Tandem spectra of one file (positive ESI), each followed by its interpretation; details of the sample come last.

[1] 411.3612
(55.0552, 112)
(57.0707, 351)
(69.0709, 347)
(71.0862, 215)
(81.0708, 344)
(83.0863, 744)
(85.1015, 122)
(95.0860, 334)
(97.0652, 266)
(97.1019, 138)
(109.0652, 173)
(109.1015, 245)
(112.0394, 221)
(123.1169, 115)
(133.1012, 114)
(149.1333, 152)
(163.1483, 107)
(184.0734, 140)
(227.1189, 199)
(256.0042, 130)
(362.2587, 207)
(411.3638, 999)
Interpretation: Composition C29H47O+; not identified further. Confidence 1.00. Elutes at 12.9 min.
Peaks: 55.0552 C4H7+ | 57.0707 C4H9+ | 69.0709 C5H9+ | 71.0862 C5H11+ | 81.0708 C6H9+ | 83.0863 C6H11+ | 85.1015 C6H13+ | 95.0860 C7H11+ | 97.0652 C6H9O+ | 97.1019 C7H13+ | 109.0652 C7H9O+ | 109.1015 C8H13+ | 123.1169 C9H15+ | 133.1012 C10H13+ | 149.1333 C11H17+ | 163.1483 C12H19+ | 411.3638 C29H47O+ precursor
Possible structures for C29H46O [M+H]+ (probability): CCC(CCC(C)C1CCC2C3CC=C4CC(=O)C=CC4(C)C3CCC12C)C(C)C, p=15% | Stigmasta-3,5-dien-7-one, CCC(CCC(C)C1CCC2C3C(=O)C=C4C=CCCC4(C)C3CCC12C)C(C)C, p=11% | none of these, p=74%

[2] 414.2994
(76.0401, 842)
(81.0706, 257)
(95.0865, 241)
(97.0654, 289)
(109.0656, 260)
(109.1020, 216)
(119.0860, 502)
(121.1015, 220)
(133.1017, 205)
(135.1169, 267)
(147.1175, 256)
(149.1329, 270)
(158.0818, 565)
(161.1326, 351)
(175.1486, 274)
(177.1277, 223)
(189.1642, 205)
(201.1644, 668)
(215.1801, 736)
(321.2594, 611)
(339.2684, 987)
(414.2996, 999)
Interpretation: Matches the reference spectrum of Glycoursodeoxycholic acid. Formula C26H43NO5, ion [M+H-2H2O]+, structure CC(CCC(=O)NCC(=O)O)C1CCC2C3C(O)CC4CC(O)CCC4(C)C3CCC12C. Elutes at 13.0 min.
Peaks: 76.0401 C2H6NO2+ | 81.0706 C6H9+ | 95.0865 C7H11+ | 109.1020 C8H13+ | 119.0860 C9H11+ | 121.1015 C9H13+ | 133.1017 C10H13+ | 135.1169 C10H15+ | 147.1175 C11H15+ | 149.1329 C11H17+ | 158.0818 C7H12NO3+ | 161.1326 C12H17+ | 175.1486 C13H19+ | 177.1277 C12H17O+ | 189.1642 C14H21+ | 201.1644 C15H21+ | 215.1801 C16H23+ (loss of C10H17NO3) | 321.2594 C24H33+ (loss of C2H7NO3) | 414.2996 C26H40NO3+ precursor

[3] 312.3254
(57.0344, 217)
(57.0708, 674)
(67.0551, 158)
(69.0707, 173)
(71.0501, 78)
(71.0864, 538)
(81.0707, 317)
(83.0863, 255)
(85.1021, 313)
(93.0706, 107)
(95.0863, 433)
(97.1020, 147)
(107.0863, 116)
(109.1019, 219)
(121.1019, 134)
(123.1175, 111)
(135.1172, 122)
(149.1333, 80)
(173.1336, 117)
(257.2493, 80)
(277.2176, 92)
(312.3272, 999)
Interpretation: Composition C20H42NO+; not identified further. Confidence 0.94. Elutes at 12.9 min.
Peaks: 57.0344 C3H5O+ | 57.0708 C4H9+ | 67.0551 C5H7+ | 69.0707 C5H9+ | 71.0501 C4H7O+ | 71.0864 C5H11+ | 81.0707 C6H9+ | 83.0863 C6H11+ | 85.1021 C6H13+ | 93.0706 C7H9+ | 95.0863 C7H11+ | 97.1020 C7H13+ | 107.0863 C8H11+ | 109.1019 C8H13+ | 121.1019 C9H13+ (loss of C11H29NO) | 123.1175 C9H15+ (loss of C11H27NO) | 135.1172 C10H15+ (loss of C10H27NO) | 149.1333 C11H17+ (loss of C9H25NO) | 312.3272 C20H42NO+ precursor

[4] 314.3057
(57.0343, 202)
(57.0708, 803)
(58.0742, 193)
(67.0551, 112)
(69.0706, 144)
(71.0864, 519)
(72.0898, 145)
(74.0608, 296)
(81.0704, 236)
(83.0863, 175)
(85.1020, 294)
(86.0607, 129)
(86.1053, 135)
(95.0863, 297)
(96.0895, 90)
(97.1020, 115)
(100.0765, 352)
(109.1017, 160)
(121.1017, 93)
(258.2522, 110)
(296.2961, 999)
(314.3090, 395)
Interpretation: Composition C19H40NO2+; not identified further. Confidence 1.00. Elutes at 12.9 min.
Peaks: 57.0343 C3H5O+ | 57.0708 C4H9+ | 67.0551 C5H7+ | 69.0706 C5H9+ | 71.0864 C5H11+ | 74.0608 C3H8NO+ | 81.0704 C6H9+ | 83.0863 C6H11+ | 85.1020 C6H13+ | 86.0607 C4H8NO+ | 95.0863 C7H11+ | 97.1020 C7H13+ | 100.0765 C5H10NO+ | 109.1017 C8H13+ | 121.1017 C9H13+ (loss of C10H27NO2) | 296.2961 C19H38NO+ (loss of H2O) | 314.3090 C19H40NO2+ precursor

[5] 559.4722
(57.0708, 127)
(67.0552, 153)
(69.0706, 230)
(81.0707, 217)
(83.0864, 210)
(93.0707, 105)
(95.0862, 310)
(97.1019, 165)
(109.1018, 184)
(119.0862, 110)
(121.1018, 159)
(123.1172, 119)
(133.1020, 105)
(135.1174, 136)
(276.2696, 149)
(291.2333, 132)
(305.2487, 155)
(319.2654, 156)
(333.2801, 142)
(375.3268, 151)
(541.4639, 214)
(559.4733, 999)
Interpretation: Composition C36H63O4+; not identified further. Confidence 0.98. Elutes at 13.0 min.
Peaks: 57.0708 C4H9+ | 67.0552 C5H7+ | 69.0706 C5H9+ | 81.0707 C6H9+ | 83.0864 C6H11+ | 93.0707 C7H9+ | 95.0862 C7H11+ | 97.1019 C7H13+ | 109.1018 C8H13+ | 119.0862 C9H11+ | 121.1018 C9H13+ | 123.1172 C9H15+ | 133.1020 C10H13+ | 135.1174 C10H15+ | 291.2333 C19H31O2+ | 305.2487 C20H33O2+ | 319.2654 C21H35O2+ | 333.2801 C22H37O2+ | 375.3268 C25H43O2+ (loss of C11H20O2) | 541.4639 C36H61O3+ (loss of H2O) | 559.4733 C36H63O4+ precursor

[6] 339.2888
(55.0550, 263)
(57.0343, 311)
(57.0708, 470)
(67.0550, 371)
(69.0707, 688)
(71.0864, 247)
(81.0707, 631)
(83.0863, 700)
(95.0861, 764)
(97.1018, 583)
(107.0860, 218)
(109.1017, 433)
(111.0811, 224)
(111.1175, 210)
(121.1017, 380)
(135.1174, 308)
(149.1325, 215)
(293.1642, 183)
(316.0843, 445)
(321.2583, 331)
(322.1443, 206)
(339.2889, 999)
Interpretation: Lipid MG 18:1 (C21H40O4, [M+H-H2O]+), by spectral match. Elutes at 13.0 min.
Peaks: 55.0550 C4H7+ | 57.0343 C3H5O+ | 57.0708 C4H9+ | 67.0550 C5H7+ | 69.0707 C5H9+ | 71.0864 C5H11+ | 81.0707 C6H9+ | 83.0863 C6H11+ | 95.0861 C7H11+ | 97.1018 C7H13+ | 107.0860 C8H11+ | 109.1017 C8H13+ | 111.0811 C7H11O+ | 111.1175 C8H15+ | 121.1017 C9H13+ | 135.1174 C10H15+ | 149.1325 C11H17+ (loss of C10H22O3) | 339.2889 C21H39O3+ precursor

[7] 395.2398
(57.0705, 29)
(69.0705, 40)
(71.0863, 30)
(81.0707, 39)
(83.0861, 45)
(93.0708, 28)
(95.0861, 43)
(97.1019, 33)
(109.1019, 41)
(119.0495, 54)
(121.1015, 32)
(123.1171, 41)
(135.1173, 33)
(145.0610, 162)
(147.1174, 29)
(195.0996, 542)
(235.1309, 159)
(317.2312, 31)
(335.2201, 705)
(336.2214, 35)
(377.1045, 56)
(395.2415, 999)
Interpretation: Likely formula C20H36O6 ([M+Na]+, ion C20H36NaO6+). Class: Fatty Acyls. Confidence 0.94. Elutes at 13.0 min.
Peaks: 57.0705 C4H9+ | 69.0705 C5H9+ | 71.0863 C5H11+ | 81.0707 C6H9+ | 83.0861 C6H11+ | 95.0861 C7H11+ | 97.1019 C7H13+ | 109.1019 C8H13+ | 119.0495 C8H7O+ | 121.1015 C9H13+ | 123.1171 C9H15+ | 135.1173 C10H15+ | 147.1174 C11H15+ | 195.0996 C9H16NaO3+ | 235.1309 C12H20NaO3+ (loss of C8H16O3) | 335.2201 C18H32NaO4+ (loss of C2H4O2) | 395.2415 C20H36NaO6+ precursor
Possible structures for C20H36O6 [M+Na]+ (probability): CCCCCC(O)C(C=CC(O)CCCCCCCC(=O)O)OC(C)=O (in silico), p=7% | CCCCCC(OC(C)=O)C(O)C=CC(O)CCCCCCCC(=O)O (in silico), p=3% | none of these, p=90%

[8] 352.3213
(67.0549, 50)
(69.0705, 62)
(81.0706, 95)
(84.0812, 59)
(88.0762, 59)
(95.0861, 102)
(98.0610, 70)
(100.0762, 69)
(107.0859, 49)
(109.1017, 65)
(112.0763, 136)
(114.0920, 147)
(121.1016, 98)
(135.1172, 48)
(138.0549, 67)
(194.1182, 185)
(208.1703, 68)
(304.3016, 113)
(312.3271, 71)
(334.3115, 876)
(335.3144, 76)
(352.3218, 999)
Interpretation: Composition C22H42NO2+; not identified further. Confidence 0.99. Elutes at 13.0 min.
Peaks: 67.0549 C5H7+ | 69.0705 C5H9+ | 81.0706 C6H9+ | 84.0812 C5H10N+ | 88.0762 C4H10NO+ | 95.0861 C7H11+ | 98.0610 C5H8NO+ | 100.0762 C5H10NO+ | 107.0859 C8H11+ | 109.1017 C8H13+ | 112.0763 C6H10NO+ | 114.0920 C6H12NO+ | 121.1016 C9H13+ | 135.1172 C10H15+ | 208.1703 C13H22NO+ (loss of C9H20O) | 304.3016 C21H38N+ (loss of CH4O2) | 334.3115 C22H40NO+ (loss of H2O) | 352.3218 C22H42NO2+ precursor

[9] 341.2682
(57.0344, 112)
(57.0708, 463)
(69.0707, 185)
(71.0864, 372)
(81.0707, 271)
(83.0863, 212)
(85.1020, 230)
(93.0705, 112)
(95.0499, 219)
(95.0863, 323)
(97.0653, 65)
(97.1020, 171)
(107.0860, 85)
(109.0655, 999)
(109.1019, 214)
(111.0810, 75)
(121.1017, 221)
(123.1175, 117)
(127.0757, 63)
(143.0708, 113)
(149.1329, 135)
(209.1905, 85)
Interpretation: Composition C20H37O4+; not identified further. Confidence 1.00. Elutes at 12.9 min.
Peaks: 57.0344 C3H5O+ | 57.0708 C4H9+ | 69.0707 C5H9+ | 71.0864 C5H11+ | 81.0707 C6H9+ | 83.0863 C6H11+ | 85.1020 C6H13+ | 93.0705 C7H9+ | 95.0499 C6H7O+ | 95.0863 C7H11+ | 97.0653 C6H9O+ | 97.1020 C7H13+ | 107.0860 C8H11+ | 109.0655 C7H9O+ | 109.1019 C8H13+ | 111.0810 C7H11O+ | 121.1017 C9H13+ | 123.1175 C9H15+ | 127.0757 C7H11O2+ | 143.0708 C7H11O3+ (loss of C13H26O) | 149.1329 C11H17+ (loss of C9H20O4) | 209.1905 C14H25O+ (loss of C6H12O3)

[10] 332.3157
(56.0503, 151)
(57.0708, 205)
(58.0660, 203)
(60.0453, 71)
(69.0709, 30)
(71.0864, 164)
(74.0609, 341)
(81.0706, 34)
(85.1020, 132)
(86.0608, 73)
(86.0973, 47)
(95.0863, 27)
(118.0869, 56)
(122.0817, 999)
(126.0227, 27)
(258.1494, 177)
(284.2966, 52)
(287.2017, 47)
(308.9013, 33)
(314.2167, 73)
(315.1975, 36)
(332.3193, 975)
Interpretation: Composition C19H42NO3+; not identified further. Confidence 0.95. Elutes at 12.9 min.
Peaks: 56.0503 C3H6N+ | 57.0708 C4H9+ | 58.0660 C3H8N+ | 60.0453 C2H6NO+ | 71.0864 C5H11+ | 74.0609 C3H8NO+ | 85.1020 C6H13+ | 86.0608 C4H8NO+ | 86.0973 C5H12N+ | 118.0869 C5H12NO2+ | 122.0817 C4H12NO3+ | 284.2966 C18H38NO+ (loss of CH4O2) | 332.3193 C19H42NO3+ precursor
Possible structures for C19H42NO3 [M]+ (probability): CCCCCCCCCCCCCCC[N+](O)(CCO)CCO (in silico), p=15% | none of these, p=85%

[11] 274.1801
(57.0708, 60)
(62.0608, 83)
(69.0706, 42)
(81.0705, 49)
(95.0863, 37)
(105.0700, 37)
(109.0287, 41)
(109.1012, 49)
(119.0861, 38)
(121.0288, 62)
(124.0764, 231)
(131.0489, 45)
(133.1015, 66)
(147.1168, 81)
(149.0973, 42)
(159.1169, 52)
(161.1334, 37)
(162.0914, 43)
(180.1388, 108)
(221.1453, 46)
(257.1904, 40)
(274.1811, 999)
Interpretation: Composition C17H24NO2+; not identified further. Confidence 1.00. Elutes at 12.9 min.
Peaks: 57.0708 C4H9+ | 62.0608 C2H8NO+ | 69.0706 C5H9+ | 81.0705 C6H9+ (loss of C11H15NO2) | 95.0863 C7H11+ (loss of C10H13NO2) | 105.0700 C8H9+ (loss of C9H15NO2) | 109.0287 C6H5O2+ (loss of C11H19N) | 109.1012 C8H13+ (loss of C9H11NO2) | 119.0861 C9H11+ (loss of C8H13NO2) | 121.0288 C7H5O2+ (loss of C10H19N) | 124.0764 C7H10NO+ (loss of C10H14O) | 131.0489 C9H7O+ (loss of C8H17NO) | 133.1015 C10H13+ (loss of C7H11NO2) | 147.1168 C11H15+ (loss of C6H9NO2) | 149.0973 C10H13O+ (loss of C7H11NO) | 159.1169 C12H15+ (loss of C5H9NO2) | 161.1334 C12H17+ (loss of C5H7NO2) | 162.0914 C10H12NO+ (loss of C7H12O) | 180.1388 C11H18NO+ (loss of C6H6O) | 274.1811 C17H24NO2+ precursor
Possible structures for C17H20O2 [M+NH4]+ (probability): Bisphenol C, Cc1cc(C(C)(C)c2ccc(O)c(C)c2)ccc1O, p=16% | none of these, p=84%

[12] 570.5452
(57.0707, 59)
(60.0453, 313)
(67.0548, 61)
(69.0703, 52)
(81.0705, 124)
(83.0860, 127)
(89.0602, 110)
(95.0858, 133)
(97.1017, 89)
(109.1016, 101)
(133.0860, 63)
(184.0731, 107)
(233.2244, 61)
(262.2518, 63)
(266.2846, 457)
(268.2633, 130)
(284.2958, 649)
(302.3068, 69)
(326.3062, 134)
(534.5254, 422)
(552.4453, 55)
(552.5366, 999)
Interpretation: Likely formula C35H71NO4 ([M+H]+, ion C35H72NO4+). Confidence 0.96. Elutes at 12.9 min.
Peaks: 57.0707 C4H9+ | 60.0453 C2H6NO+ | 67.0548 C5H7+ | 69.0703 C5H9+ | 81.0705 C6H9+ | 83.0860 C6H11+ | 95.0858 C7H11+ | 97.1017 C7H13+ | 109.1016 C8H13+ | 266.2846 C18H36N+ | 284.2958 C18H38NO+ | 302.3068 C18H40NO2+ | 326.3062 C20H40NO2+ | 534.5254 C35H68NO2+ (loss of 2 H2O) | 552.5366 C35H70NO3+ (loss of H2O)

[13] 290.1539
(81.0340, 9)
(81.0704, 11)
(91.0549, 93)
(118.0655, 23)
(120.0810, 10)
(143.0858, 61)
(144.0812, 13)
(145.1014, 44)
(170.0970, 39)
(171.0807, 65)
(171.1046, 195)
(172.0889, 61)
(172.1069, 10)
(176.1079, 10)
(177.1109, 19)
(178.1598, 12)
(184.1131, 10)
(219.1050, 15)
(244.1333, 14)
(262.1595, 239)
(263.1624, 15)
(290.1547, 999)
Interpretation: Tentative composition C20H20NO+. Confidence 0.84. Elutes at 13.0 min.
Peaks: 81.0704 C6H9+ | 91.0549 C7H7+ (loss of C13H13NO) | 118.0655 C8H8N+ (loss of C12H12O) | 120.0810 C8H10N+ (loss of C12H10O) | 143.0858 C11H11+ (loss of C9H9NO) | 144.0812 C10H10N+ (loss of C10H10O) | 145.1014 C11H13+ (loss of C9H7NO) | 170.0970 C12H12N+ (loss of C8H8O) | 171.0807 C12H11O+ (loss of C8H9N) | 171.1046 C12H13N+• | 172.0889 C12H12O+• | 176.1079 C11H14NO+ (loss of C9H6) | 184.1131 C13H14N+ (loss of C7H6O) | 262.1595 C19H20N+ (loss of CO) | 290.1547 C20H20NO+ precursor

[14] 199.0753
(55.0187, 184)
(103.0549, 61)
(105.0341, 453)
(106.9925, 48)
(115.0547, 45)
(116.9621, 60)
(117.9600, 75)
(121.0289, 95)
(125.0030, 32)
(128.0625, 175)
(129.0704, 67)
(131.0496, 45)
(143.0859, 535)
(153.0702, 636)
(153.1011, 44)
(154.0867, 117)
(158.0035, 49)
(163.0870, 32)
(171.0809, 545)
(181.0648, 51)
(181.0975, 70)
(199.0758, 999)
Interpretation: Composition C13H11O2+; not identified further. Confidence 1.00. Elutes at 12.9 min.
Peaks: 55.0187 C3H3O+ (loss of C10H8O) | 103.0549 C8H7+ (loss of C5H4O2) | 105.0341 C7H5O+ (loss of C6H6O) | 115.0547 C9H7+ (loss of C4H4O2) | 121.0289 C7H5O2+ (loss of C6H6) | 128.0625 C10H8+• | 129.0704 C10H9+ (loss of C3H2O2) | 131.0496 C9H7O+ (loss of C4H4O) | 143.0859 C11H11+ (loss of C2O2) | 153.0702 C12H9+ (loss of CH2O2) | 171.0809 C12H11O+ (loss of CO) | 181.0648 C13H9O+ (loss of H2O) | 199.0758 C13H11O2+ precursor

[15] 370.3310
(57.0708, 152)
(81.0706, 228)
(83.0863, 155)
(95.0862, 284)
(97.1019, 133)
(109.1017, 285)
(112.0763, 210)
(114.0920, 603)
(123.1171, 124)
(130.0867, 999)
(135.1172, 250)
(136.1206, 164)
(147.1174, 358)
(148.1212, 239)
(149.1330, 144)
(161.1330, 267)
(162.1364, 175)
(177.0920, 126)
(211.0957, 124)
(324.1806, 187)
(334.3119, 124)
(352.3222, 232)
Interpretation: Composition C22H44NO3+; not identified further. Confidence 0.99. Elutes at 12.9 min.
Peaks: 57.0708 C4H9+ | 81.0706 C6H9+ | 83.0863 C6H11+ | 95.0862 C7H11+ | 97.1019 C7H13+ | 109.1017 C8H13+ | 112.0763 C6H10NO+ | 114.0920 C6H12NO+ | 123.1171 C9H15+ | 130.0867 C6H12NO2+ | 135.1172 C10H15+ | 147.1174 C11H15+ | 149.1330 C11H17+ | 161.1330 C12H17+ | 334.3119 C22H40NO+ (loss of 2 H2O) | 352.3222 C22H42NO2+ (loss of H2O)

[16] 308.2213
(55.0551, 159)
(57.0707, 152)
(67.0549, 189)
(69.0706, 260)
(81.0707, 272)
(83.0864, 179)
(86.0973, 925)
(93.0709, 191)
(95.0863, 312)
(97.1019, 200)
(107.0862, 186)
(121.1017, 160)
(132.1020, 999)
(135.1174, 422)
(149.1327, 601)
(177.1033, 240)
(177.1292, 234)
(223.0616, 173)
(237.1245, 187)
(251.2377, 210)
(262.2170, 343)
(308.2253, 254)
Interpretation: Composition C18H30NO3+; not identified further. Class: Carboxylic acids and derivatives. Confidence 1.00. Elutes at 13.0 min.
Peaks: 55.0551 C4H7+ | 57.0707 C4H9+ | 67.0549 C5H7+ | 69.0706 C5H9+ | 81.0707 C6H9+ | 83.0864 C6H11+ | 86.0973 C5H12N+ | 93.0709 C7H9+ | 95.0863 C7H11+ | 97.1019 C7H13+ | 107.0862 C8H11+ | 121.1017 C9H13+ (loss of C9H17NO3) | 132.1020 C6H14NO2+ (loss of C12H16O) | 135.1174 C10H15+ (loss of C8H15NO3) | 149.1327 C11H17+ (loss of C7H13NO3) | 177.1292 C12H17O+ (loss of C6H13NO2) | 262.2170 C17H28NO+ (loss of CH2O2) | 308.2253 C18H30NO3+ precursor
Possible structures for C18H31NO4 [M+H-H2O]+ (probability): N-[[3-Hydroxy-2-(2-pentenyl)cyclopentyl]acetyl]isoleucine, CCC=CCC1C(O)CCC1CC(=O)NC(C(=O)O)C(C)CC, p=19% | none of these, p=81%

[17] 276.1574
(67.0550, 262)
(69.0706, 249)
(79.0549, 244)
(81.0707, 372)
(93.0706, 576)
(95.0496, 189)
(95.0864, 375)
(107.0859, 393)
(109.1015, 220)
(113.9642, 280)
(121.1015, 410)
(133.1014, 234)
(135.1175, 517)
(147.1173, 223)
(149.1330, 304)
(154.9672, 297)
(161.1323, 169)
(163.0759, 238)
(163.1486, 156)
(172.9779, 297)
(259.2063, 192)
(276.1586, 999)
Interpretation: Composition C14H23NNaO3+; not identified further. This ion alone may not settle the call. Confidence 0.94. Elutes at 12.9 min.
Peaks: 67.0550 C5H7+ | 69.0706 C5H9+ | 79.0549 C6H7+ (loss of C8H16NNaO3) | 81.0707 C6H9+ (loss of C8H14NNaO3) | 93.0706 C7H9+ (loss of C7H14NNaO3) | 95.0496 C6H7O+ (loss of C8H16NNaO2) | 95.0864 C7H11+ (loss of C7H12NNaO3) | 107.0859 C8H11+ (loss of C6H12NNaO3) | 109.1015 C8H13+ (loss of C6H10NNaO3) | 121.1015 C9H13+ (loss of C5H10NNaO3) | 133.1014 C10H13+ (loss of C4H10NNaO3) | 135.1175 C10H15+ (loss of C4H8NNaO3) | 147.1173 C11H15+ (loss of C3H8NNaO3) | 149.1330 C11H17+ (loss of C3H6NNaO3) | 161.1323 C12H17+ (loss of C2H6NNaO3) | 163.0759 C10H11O2+ (loss of C4H12NNaO) | 163.1486 C12H19+ (loss of C2H4NNaO3) | 276.1586 C14H23NNaO3+ precursor

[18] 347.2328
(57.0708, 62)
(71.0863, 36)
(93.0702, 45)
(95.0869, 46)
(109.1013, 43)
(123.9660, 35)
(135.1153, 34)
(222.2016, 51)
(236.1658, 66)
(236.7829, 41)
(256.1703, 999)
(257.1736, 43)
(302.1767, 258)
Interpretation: Formula only (level 4): C20H30N2O3, [M+H]+. Elutes at 13.0 min.
Peaks: 57.0708 C4H9+ | 93.0702 C7H9+ | 95.0869 C7H11+ | 109.1013 C8H13+ | 236.1658 C14H22NO2+ (loss of C6H9NO) | 256.1703 C17H22NO+ (loss of C3H9NO2) | 302.1767 C18H24NO3+ (loss of C2H7N)

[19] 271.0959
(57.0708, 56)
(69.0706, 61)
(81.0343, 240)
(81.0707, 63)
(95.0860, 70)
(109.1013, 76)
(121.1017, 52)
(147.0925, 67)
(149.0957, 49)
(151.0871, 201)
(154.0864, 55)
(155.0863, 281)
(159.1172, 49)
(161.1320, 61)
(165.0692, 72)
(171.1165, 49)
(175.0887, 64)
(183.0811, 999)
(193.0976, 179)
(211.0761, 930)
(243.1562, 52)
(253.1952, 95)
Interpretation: Composition C16H15O4+; not identified further. Confidence 0.94. Elutes at 12.9 min.
Peaks: 57.0708 C4H9+ | 69.0706 C5H9+ | 81.0343 C5H5O+ (loss of C11H10O3) | 81.0707 C6H9+ (loss of C10H6O4) | 155.0863 C12H11+ (loss of C4H4O4) | 183.0811 C13H11O+ (loss of C3H4O3) | 211.0761 C14H11O2+ (loss of C2H4O2)

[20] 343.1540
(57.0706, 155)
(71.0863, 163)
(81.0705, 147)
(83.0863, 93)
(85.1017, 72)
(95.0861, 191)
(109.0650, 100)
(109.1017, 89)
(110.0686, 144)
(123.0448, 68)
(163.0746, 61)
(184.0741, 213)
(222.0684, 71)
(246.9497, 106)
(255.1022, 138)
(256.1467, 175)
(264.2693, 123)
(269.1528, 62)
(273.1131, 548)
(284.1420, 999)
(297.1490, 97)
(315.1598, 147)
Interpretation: Composition C20H23O5+; not identified further. Confidence 0.99. Elutes at 12.9 min.
Peaks: 57.0706 C4H9+ | 71.0863 C5H11+ | 81.0705 C6H9+ | 83.0863 C6H11+ | 85.1017 C6H13+ | 95.0861 C7H11+ | 109.0650 C7H9O+ | 109.1017 C8H13+ | 123.0448 C7H7O2+ | 184.0741 C9H12O4+• | 255.1022 C16H15O3+ (loss of C4H8O2) | 256.1467 C17H20O2+• | 273.1131 C16H17O4+ (loss of C4H6O) | 284.1420 C18H20O3+• | 297.1490 C19H21O3+ (loss of CH2O2) | 315.1598 C19H23O4+ (loss of CO)

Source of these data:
Source given for the study: cereal vinegar sediment (food)
Instrument: Q Exactive HF-X
Method: positive mode, HSS T3, Q Exactive HF-X
Material: cereal vinegar sediment
Extract: 80% methanol
Data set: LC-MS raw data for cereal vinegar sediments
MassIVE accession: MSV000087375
